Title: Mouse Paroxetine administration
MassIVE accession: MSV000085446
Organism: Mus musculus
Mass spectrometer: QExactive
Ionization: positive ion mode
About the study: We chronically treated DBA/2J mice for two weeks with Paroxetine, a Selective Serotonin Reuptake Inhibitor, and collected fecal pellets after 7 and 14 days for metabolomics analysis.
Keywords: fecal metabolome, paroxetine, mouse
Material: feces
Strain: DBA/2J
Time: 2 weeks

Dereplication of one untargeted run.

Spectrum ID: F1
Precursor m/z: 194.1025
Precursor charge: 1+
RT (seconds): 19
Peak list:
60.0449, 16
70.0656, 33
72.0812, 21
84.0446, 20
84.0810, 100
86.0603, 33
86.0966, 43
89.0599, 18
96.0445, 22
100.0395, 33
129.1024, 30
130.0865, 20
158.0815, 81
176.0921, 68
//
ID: C7H16NO5+; most likely C7H15NO5 as [M+H]+. No structure assigned. Estimated probability 0.97.
Assigned peaks: 60.0449 = C2H6NO+; 70.0656 = C4H8N+; 72.0812 = C4H10N+; 84.0446 = C4H6NO+; 84.0810 = C5H10N+; 86.0603 = C4H8NO+; 86.0966 = C5H12N+; 89.0599 = C4H9O2+; 96.0445 = C5H6NO+; 100.0395 = C4H6NO2+; 158.0815 = C7H12NO3+; 176.0921 = C7H14NO4+
Possible structures for C7H15NO5 [M+H]+ (probability): 6-amino-2,3,4,5-tetrahydroxyheptanal, CC(N)C(O)C(O)C(O)C(O)C=O 0.05; 2-amino-3,4,5,6-tetrahydroxyheptanal, CC(O)C(O)C(O)C(O)C(N)C=O 0.04; N-Methylglucosamine, CNC(C=O)C(O)C(O)C(O)CO 0.04; 3-amino-6-[(1R)-1-hydroxyethyl]oxane-2,4,5-triol, CC(O)C1OC(O)C(N)C(O)C1O 0.03; not listed 0.84

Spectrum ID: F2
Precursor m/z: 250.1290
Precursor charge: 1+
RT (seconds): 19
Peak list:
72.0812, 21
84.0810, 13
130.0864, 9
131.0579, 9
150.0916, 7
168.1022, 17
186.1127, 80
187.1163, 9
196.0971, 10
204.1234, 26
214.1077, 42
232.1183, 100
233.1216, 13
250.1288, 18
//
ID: C10H20NO6+; most likely C10H19NO6 as [M+H]+. No structure assigned. Likely class: Carboxylic acids and derivatives. Estimated probability 0.99.
Assigned peaks: 72.0812 = C4H10N+; 84.0810 = C5H10N+; 150.0916 = C9H12NO+; 168.1022 = C9H14NO2+; 186.1127 = C9H16NO3+; 196.0971 = C10H14NO3+; 204.1234 = C9H18NO4+; 214.1077 = C10H16NO4+; 232.1183 = C10H18NO5+; 250.1288 = C10H20NO6+ (precursor)
Possible structures for C10H19NO6 [M+H]+ (probability): CC(C)C(NCC1(O)OCC(O)C1O)C(=O)O (in silico) 0.14; CC(C)C(NCC(=O)C(O)C(O)CO)C(=O)O 0.13; O=C(O)CCCCNCC1(O)OCC(O)C1O 0.04; not listed 0.69

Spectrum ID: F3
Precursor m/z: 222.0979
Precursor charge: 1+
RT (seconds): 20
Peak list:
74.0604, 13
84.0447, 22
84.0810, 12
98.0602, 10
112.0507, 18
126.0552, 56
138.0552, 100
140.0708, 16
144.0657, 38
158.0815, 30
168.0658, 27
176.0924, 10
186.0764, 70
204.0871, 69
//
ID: C8H16NO6+; most likely C8H15NO6 as [M+H]+. No structure assigned. Likely class: Organooxygen compounds. Estimated probability 0.99.
Assigned peaks: 74.0604 = C3H8NO+; 84.0447 = C4H6NO+; 84.0810 = C5H10N+; 98.0602 = C5H8NO+; 126.0552 = C6H8NO2+; 138.0552 = C7H8NO2+; 140.0708 = C7H10NO2+; 144.0657 = C6H10NO3+; 158.0815 = C7H12NO3+; 168.0658 = C8H10NO3+; 176.0924 = C7H14NO4+; 186.0764 = C8H12NO4+; 204.0871 = C8H14NO5+
Possible structures for C8H15NO6 [M+H]+ (probability): N-Acetyl-D-Mannosamine, CC(=O)NC(C=O)C(O)C(O)C(O)CO 0.11; N-acetylglucosamine, CC(=O)NC1C(O)OC(CO)C(O)C1O 0.10; CN(C=O)C1C(O)OC(CO)C(O)C1O 0.04; not listed 0.75

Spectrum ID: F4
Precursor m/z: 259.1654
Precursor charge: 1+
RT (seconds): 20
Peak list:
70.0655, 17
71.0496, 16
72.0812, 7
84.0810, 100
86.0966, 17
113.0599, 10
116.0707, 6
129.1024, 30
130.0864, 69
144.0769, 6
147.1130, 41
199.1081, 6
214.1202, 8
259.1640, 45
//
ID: The ion is C12H23N2O4+. Likely class: Carboxylic acids and derivatives. Estimated probability 1.00.
Assigned peaks: 70.0655 = C4H8N+; 71.0496 = C4H7O+; 72.0812 = C4H10N+; 84.0810 = C5H10N+; 86.0966 = C5H12N+; 113.0599 = C6H9O2+; 116.0707 = C5H10NO2+; 147.1130 = C6H15N2O2+; 199.1081 = C9H15N2O3+; 259.1640 = C12H23N2O4+ (precursor)

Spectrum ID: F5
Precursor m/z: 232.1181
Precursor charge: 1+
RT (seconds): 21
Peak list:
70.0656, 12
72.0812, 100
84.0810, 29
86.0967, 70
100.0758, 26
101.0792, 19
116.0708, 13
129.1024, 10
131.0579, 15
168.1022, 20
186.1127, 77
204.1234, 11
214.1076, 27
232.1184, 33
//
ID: The ion is C10H18NO5+. Estimated probability 0.99.
Assigned peaks: 70.0656 = C4H8N+; 72.0812 = C4H10N+; 84.0810 = C5H10N+; 86.0967 = C5H12N+; 100.0758 = C5H10NO+; 116.0708 = C5H10NO2+; 168.1022 = C9H14NO2+; 186.1127 = C9H16NO3+; 204.1234 = C9H18NO4+; 214.1076 = C10H16NO4+; 232.1184 = C10H18NO5+ (precursor)

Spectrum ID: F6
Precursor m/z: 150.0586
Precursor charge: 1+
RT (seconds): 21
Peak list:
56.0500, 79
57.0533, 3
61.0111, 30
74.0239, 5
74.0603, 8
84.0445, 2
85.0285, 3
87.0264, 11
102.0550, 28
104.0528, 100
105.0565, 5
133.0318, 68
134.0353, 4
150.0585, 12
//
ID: [M+H]+, C5H11NO2S, CSCCC(N)C(=O)O, Methionine [level 2].
Assigned peaks: 56.0500 = C3H6N+; 61.0111 = C2H5S+; 74.0239 = C2H4NO2+; 74.0603 = C3H8NO+; 84.0445 = C4H6NO+; 85.0285 = C4H5O2+; 87.0264 = C4H7S+; 102.0550 = C4H8NO2+; 104.0528 = C4H10NS+; 133.0318 = C5H9O2S+; 150.0585 = C5H12NO2S+ (precursor)

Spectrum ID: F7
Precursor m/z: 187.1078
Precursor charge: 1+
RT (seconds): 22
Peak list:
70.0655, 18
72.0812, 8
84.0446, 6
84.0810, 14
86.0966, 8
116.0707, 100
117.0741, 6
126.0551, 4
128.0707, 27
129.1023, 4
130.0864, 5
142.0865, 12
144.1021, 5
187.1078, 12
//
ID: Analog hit: H-thr-pro-oh | CC(O)C(N)C(=O)N1CCCC1C(=O)O | [M+H]+ | delta -30.0106 | -CH2O. Likely C8H14N2O3, observed as [M+H]+. The formula is firmer than the structure.
Assigned peaks: 70.0655 = C4H8N+; 72.0812 = C4H10N+; 84.0446 = C4H6NO+; 84.0810 = C5H10N+; 86.0966 = C5H12N+; 116.0707 = C5H10NO2+; 126.0551 = C6H8NO2+; 128.0707 = C6H10NO2+; 142.0865 = C7H12NO2+; 187.1078 = C8H15N2O3+ (precursor)

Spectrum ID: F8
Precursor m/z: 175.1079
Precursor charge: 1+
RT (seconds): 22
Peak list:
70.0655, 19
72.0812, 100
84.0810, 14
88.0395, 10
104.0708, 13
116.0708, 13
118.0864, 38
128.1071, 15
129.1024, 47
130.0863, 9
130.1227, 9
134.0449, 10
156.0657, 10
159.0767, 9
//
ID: Level 3: C7H14N2O3 | [M+H]+ | Gly-Val or isomer | N(C(=O)CN)C(C(=O)O)C(C)C. (Carboxylic acids and derivatives).
Assigned peaks: 70.0655 = C4H8N+; 72.0812 = C4H10N+; 84.0810 = C5H10N+; 104.0708 = C4H10NO2+; 116.0708 = C5H10NO2+; 118.0864 = C5H12NO2+; 159.0767 = C6H11N2O3+

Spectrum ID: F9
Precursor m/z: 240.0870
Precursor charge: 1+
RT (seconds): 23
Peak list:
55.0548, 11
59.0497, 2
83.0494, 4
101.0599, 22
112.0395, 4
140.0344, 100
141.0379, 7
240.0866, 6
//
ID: C11H14NO5+; most likely C11H13NO5 as [M+H]+. No structure assigned. Likely class: Pyridines and derivatives. Estimated probability 0.95.
Assigned peaks: 55.0548 = C4H7+; 83.0494 = C5H7O+; 101.0599 = C5H9O2+; 112.0395 = C5H6NO2+; 140.0344 = C6H6NO3+; 240.0866 = C11H14NO5+ (precursor)

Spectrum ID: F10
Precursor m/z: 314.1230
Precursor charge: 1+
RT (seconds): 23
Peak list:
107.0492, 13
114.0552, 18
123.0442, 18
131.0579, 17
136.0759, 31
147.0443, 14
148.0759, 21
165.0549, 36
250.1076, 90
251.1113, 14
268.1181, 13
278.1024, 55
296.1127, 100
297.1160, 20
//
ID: C14H20NO7+; most likely C14H19NO7 as [M+H]+. No structure assigned. Estimated probability 1.00.
Assigned peaks: 107.0492 = C7H7O+; 114.0552 = C5H8NO2+; 123.0442 = C7H7O2+; 136.0759 = C8H10NO+; 147.0443 = C9H7O2+; 148.0759 = C9H10NO+; 165.0549 = C9H9O3+; 250.1076 = C13H16NO4+; 268.1181 = C13H18NO5+; 278.1024 = C14H16NO5+; 296.1127 = C14H18NO6+
Possible structures for C14H19NO7 [M+H]+ (probability): O=C(O)C(Cc1ccc(O)cc1)NCC1(O)OCC(O)C1O (in silico) 0.13; O=C(O)C(Cc1ccc(O)cc1)NCC(=O)C(O)C(O)CO (in silico) 0.06; not listed 0.81

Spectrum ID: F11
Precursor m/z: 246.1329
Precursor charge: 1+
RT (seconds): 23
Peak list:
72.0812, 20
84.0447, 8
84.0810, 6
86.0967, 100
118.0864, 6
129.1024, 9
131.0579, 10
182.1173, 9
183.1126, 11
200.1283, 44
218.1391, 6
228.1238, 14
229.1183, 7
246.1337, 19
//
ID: The ion is C11H20NO5+. Likely class: Carboxylic acids and derivatives. Estimated probability 0.95.
Assigned peaks: 72.0812 = C4H10N+; 84.0447 = C4H6NO+; 84.0810 = C5H10N+; 86.0967 = C5H12N+; 118.0864 = C5H12NO2+; 182.1173 = C10H16NO2+; 200.1283 = C10H18NO3+; 218.1391 = C10H20NO4+; 228.1238 = C11H18NO4+; 246.1337 = C11H20NO5+ (precursor)

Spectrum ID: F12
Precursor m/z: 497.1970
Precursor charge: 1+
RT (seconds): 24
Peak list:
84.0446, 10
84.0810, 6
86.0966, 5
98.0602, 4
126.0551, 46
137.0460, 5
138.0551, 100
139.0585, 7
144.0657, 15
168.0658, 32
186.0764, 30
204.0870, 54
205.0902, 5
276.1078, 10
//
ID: C19H32N2O13, seen as [M+H]+. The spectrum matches (NAG)(NAM)-None, CC(=O)NC1C(OC2C(CO)OC(O)C(NC(C)=O)C2OC(C)C(=O)O)OC(CO)C(O)C1O (MSI level 2). Belongs to Organic oxygen compounds / Organooxygen compounds.
Assigned peaks: 84.0446 = C4H6NO+; 98.0602 = C5H8NO+; 126.0551 = C6H8NO2+; 138.0551 = C7H8NO2+; 144.0657 = C6H10NO3+; 168.0658 = C8H10NO3+; 186.0764 = C8H12NO4+; 204.0870 = C8H14NO5+ HexNAc oxonium; 276.1078 = C11H18NO7+ (piece *C1C(CO)OC(O)C(NC(C)=O)C1OC(C)C(=O)O)
